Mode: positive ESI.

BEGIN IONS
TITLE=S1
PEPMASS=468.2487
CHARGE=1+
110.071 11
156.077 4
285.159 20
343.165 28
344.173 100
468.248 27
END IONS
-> Unknown. Retention 3.8 min.

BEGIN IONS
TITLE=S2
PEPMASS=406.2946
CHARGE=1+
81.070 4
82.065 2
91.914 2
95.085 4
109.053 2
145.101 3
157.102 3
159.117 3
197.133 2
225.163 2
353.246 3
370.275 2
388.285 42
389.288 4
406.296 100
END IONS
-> Likely formula C24H39NO4 ([M+H]+, ion C24H40NO4+). Retention 3.8 min.
Peak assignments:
- 81.070: C6H9+
- 82.065: C5H8N+
- 95.085: C7H11+
- 145.101: C11H13+
- 157.102: C12H13+
- 159.117: C12H15+
- 197.133: C15H17+
- 353.246: C24H33O2+ loss of 2 H2O + NH3
- 370.275: C24H36NO2+ loss of 2 H2O
- 388.285: C24H38NO3+ loss of H2O
- 406.296: C24H40NO4+ (precursor)
Structure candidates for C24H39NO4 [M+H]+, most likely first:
- CC(CCC(=O)O)C1CCC2C3NC(=O)CC4CC(O)CCC4(C)C3CCC12C (14%)
- CC(CCC(=O)O)C1CCC2C3C(=NO)CC4CC(O)CCC4(C)C3CCC12C (10%)
- CC(CCC(=O)O)C1CCC2C3CCC4CC(O)CCC4(C)C3CC(=O)NC12C (4%)
- other (72%)

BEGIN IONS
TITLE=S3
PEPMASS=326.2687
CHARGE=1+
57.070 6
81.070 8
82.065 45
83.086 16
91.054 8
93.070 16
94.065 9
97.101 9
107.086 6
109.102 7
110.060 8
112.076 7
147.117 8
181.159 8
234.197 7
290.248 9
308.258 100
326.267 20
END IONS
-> The ion is C19H36NO3+. Retention 3.9 min.
Peak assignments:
- 57.070: C4H9+
- 81.070: C6H9+
- 82.065: C5H8N+
- 83.086: C6H11+
- 91.054: C7H7+
- 93.070: C7H9+
- 94.065: C6H8N+
- 97.101: C7H13+
- 107.086: C8H11+
- 109.102: C8H13+
- 110.060: C6H8NO+
- 112.076: C6H10NO+
- 147.117: C11H15+ loss of C8H21NO3
- 181.159: C12H21O+ loss of C7H15NO2
- 290.248: C19H32NO+ loss of 2 H2O
- 308.258: C19H34NO2+ loss of H2O
- 326.267: C19H36NO3+ (precursor)

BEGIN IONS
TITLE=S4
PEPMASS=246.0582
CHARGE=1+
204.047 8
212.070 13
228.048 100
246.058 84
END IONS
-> Likely formula C13H11NO2S ([M+H]+, ion C13H12NO2S+). Retention 3.9 min.
Peak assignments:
- 204.047: C11H10NOS+ loss of C2H2O
- 212.070: C13H10NO2+ loss of H2S
- 228.048: C13H10NOS+ loss of H2O
- 246.058: C13H12NO2S+ (precursor)
Structure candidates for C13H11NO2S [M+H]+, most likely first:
- 2-(2-aminophenyl)sulfanylbenzoic acid, Nc1ccccc1Sc1ccccc1C(=O)O (13%)
- other (87%)

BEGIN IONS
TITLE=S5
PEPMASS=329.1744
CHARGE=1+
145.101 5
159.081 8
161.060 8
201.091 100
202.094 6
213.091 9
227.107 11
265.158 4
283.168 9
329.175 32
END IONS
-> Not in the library, but it fragments like 1,4a-dimethyl-9-oxo-7-propan-2-yl-3,4,10,10a-tetrahydro-2H-phenanthrene-1-carboxylic acid (CC(C)c1ccc2c(c1)C(=O)CC1C(C)(C(=O)O)CCCC21C) offset by +13.9793 = +O -H2. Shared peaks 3, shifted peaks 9. Ion C20H25O4+, neutral C20H24O4. Probably CH2 oxidized to a carbonyl; the site is not known. The link is tentative. Retention 4.0 min.
Peak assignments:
- 161.060: C10H9O2+ loss of C10H16O2
- 201.091: C13H13O2+ loss of C7H12O2
- 213.091: C14H13O2+ loss of C6H12O2
- 227.107: C15H15O2+ loss of C5H10O2
- 265.158: C19H21O+ loss of CH2O2 + H2O
- 329.175: C20H25O4+ (precursor)

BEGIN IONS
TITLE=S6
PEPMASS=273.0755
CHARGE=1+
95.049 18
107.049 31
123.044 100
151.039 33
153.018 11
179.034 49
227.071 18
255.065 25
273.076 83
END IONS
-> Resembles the [M+H]+ spectrum of Dihydrodaidzein (O=C1c2ccc(O)cc2OCC1c1ccc(O)cc1, m/z 257.0808); the precursor differs by +O. 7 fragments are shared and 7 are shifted. Likely C15H12O5, observed as [M+H]+. Reads as an extra oxygen (hydroxylated or oxidized form). The scaffold is a hypothesis. Retention 4.0 min.
Peak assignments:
- 95.049: C6H7O+ loss of C9H6O4
- 107.049: C7H7O+ loss of C8H6O4
- 123.044: C7H7O2+ loss of C8H6O3
- 151.039: C8H7O3+ loss of C7H6O2
- 153.018: C7H5O4+ loss of C8H8O
- 179.034: C9H7O4+ loss of C6H6O
- 227.071: C14H11O3+ loss of CH2O2
- 255.065: C15H11O4+ loss of H2O
- 273.076: C15H13O5+ (precursor)

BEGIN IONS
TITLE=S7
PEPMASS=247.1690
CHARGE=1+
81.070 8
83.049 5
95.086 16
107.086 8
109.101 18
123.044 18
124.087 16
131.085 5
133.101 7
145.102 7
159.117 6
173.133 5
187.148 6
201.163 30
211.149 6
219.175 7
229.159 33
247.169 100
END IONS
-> The ion is C16H23O2+. Retention 4.0 min.
Peak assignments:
- 81.070: C6H9+ loss of C10H14O2
- 83.049: C5H7O+ loss of C11H16O
- 95.086: C7H11+ loss of C9H12O2
- 107.086: C8H11+ loss of C8H12O2
- 109.101: C8H13+ loss of C8H10O2
- 123.044: C7H7O2+ loss of C9H16
- 131.085: C10H11+ loss of C6H12O2
- 133.101: C10H13+ loss of C6H10O2
- 145.102: C11H13+ loss of C5H10O2
- 159.117: C12H15+ loss of C4H8O2
- 173.133: C13H17+ loss of C3H6O2
- 187.148: C14H19+ loss of C2H4O2
- 201.163: C15H21+ loss of CH2O2
- 211.149: C16H19+ loss of 2 H2O
- 219.175: C15H23O+ loss of CO
- 229.159: C16H21O+ loss of H2O
- 247.169: C16H23O2+ (precursor)

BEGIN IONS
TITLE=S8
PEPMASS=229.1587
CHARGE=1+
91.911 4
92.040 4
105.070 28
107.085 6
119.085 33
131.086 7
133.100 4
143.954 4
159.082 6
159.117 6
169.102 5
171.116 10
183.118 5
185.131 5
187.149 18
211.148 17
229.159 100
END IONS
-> The ion is C16H21O+. Retention 4.1 min.
Peak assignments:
- 105.070: C8H9+ loss of C8H12O
- 107.085: C8H11+ loss of C8H10O
- 119.085: C9H11+ loss of C7H10O
- 131.086: C10H11+ loss of C6H10O
- 159.117: C12H15+ loss of C4H6O
- 169.102: C13H13+ loss of C3H8O
- 171.116: C13H15+ loss of C3H6O
- 183.118: C14H15+ loss of C2H6O
- 187.149: C14H19+ loss of C2H2O
- 211.148: C16H19+ loss of H2O
- 229.159: C16H21O+ (precursor)

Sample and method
Species: Mus musculus
Instrument: Q Exactive
Preparation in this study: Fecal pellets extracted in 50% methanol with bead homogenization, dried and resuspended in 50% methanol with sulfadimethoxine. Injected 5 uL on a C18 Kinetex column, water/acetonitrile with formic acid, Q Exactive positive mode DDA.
Sample: strain: C57BL/6N; treatment: heat-killed Mycobacterium vaccae immunization (vs vehicle); social defeat: SHC; material: feces; time: day 48; latitude and longitude as deposited: 40.10 N, 107.25 W; method: C18 reverse phase, positive mode, Q Exactive; setting: normal light:dark cycle
Data set: ONR Primary - Stool
